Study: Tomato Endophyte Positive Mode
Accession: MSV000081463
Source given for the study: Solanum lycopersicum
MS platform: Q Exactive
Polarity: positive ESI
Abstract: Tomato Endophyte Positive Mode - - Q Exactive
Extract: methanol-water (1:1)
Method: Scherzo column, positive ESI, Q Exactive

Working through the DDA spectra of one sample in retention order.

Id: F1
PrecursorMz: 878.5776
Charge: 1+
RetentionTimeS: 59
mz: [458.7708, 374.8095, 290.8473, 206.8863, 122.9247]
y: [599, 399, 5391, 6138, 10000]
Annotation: Unknown.

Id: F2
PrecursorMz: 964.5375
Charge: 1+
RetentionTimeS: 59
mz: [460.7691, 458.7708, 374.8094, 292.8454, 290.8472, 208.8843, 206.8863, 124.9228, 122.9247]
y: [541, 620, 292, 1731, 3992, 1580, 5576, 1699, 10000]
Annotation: Not annotated.

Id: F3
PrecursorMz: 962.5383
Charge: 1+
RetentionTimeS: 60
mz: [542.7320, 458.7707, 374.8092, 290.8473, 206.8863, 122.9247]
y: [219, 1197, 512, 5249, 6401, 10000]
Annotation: Unknown.

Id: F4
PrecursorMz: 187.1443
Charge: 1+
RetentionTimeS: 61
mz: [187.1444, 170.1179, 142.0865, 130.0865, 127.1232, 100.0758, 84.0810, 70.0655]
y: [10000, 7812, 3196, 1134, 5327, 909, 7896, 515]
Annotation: Assigned ions: 170.1179 C9H16NO2+, 142.0865 C7H12NO2+, 127.1232 C7H15N2+, 84.0810 C5H10N+. Likely formula C9H18N2O2 ([M+H]+, ion C9H19N2O2+).
Structure candidates for C9H18N2O2 [M+H]+, most likely first: 2-[1-(3-aminopropyl)pyrrolidin-2-yl]acetic acid, NCCCN1CCCC1CC(=O)O: 0.44 | not listed: 0.56

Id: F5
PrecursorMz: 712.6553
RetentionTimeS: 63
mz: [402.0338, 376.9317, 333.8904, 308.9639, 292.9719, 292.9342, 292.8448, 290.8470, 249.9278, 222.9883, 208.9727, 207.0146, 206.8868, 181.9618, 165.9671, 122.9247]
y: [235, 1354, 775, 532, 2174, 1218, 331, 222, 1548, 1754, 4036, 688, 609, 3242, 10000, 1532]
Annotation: Unassigned.

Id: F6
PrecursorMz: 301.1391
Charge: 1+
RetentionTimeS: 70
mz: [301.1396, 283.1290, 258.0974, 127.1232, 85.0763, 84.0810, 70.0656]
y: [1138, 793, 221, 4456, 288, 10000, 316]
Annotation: Fragment formulas: 127.1232 C7H15N2+, 84.0810 C5H10N+. Ion formula probably C13H21N2O6+.

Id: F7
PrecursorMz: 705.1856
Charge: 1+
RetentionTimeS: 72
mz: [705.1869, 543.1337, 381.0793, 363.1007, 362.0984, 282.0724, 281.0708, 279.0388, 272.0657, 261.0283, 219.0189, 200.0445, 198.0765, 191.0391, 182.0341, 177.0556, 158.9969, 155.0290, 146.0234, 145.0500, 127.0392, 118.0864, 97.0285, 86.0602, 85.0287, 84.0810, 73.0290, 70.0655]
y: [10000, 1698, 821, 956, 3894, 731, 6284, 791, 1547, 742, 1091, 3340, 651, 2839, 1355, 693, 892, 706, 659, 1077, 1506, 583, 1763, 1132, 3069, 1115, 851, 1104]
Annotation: Fragment formulas: 127.0392 C6H7O3+, 97.0285 C5H5O2+, 86.0602 C4H8NO+, 85.0287 C4H5O2+, 84.0810 C5H10N+, 70.0655 C4H8N+. Level 4: C28H31F3N4O14 | [M+H]+.

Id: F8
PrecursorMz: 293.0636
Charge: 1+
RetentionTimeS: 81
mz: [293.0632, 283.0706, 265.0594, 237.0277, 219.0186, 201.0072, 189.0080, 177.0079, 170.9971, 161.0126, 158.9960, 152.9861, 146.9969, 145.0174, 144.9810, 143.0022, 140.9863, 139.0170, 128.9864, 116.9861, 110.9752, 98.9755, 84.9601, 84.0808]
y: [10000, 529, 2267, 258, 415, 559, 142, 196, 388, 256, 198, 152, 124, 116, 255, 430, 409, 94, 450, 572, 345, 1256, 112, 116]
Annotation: Not annotated.

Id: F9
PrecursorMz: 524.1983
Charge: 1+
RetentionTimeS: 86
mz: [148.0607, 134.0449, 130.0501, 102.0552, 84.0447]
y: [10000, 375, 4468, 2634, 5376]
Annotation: Precursor ion composition C21H34NO14+; no structure assigned.

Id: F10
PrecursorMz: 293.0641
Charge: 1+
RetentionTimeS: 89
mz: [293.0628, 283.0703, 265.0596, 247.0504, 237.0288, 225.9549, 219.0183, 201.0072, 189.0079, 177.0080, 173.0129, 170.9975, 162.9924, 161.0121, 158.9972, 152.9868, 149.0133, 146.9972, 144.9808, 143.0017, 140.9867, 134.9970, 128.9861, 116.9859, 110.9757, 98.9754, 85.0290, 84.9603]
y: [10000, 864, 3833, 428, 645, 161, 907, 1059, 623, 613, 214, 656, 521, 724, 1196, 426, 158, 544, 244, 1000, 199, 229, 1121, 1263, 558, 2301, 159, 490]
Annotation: No confident match or formula.

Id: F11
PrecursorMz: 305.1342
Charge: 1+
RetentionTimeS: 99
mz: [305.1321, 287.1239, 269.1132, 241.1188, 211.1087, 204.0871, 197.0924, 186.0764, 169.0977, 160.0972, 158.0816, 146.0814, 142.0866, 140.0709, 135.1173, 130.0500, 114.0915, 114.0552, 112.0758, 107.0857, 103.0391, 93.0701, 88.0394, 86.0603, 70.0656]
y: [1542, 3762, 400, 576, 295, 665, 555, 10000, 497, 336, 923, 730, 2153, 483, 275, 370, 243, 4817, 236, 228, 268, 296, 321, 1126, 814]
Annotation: Main product ions: 287.1239 C12H19N2O6+, 186.0764 C8H12NO4+, 114.0552 C5H8NO2+. Putatively Deoxymugineic acid (DMA) (C12H20N2O7, [M+H]+): O=C(O)C(O)CCNC(CCN1CCC1C(=O)O)C(=O)O Isomers are not excluded. Class: Organic acids and derivatives / Carboxylic acids and derivatives.

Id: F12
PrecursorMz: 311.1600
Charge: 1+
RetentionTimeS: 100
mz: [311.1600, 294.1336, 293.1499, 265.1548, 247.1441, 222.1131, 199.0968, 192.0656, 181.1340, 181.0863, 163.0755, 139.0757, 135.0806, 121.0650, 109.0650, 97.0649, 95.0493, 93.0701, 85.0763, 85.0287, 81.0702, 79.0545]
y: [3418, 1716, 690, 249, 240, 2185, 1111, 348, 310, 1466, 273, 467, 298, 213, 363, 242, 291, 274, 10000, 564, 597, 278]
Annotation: Fragments: 294.1336 C15H20NO5+, 222.1131 C12H16NO3+, 181.0863 C10H13O3+, 85.0763 C4H9N2+. Ion formula probably C15H23N2O5+.
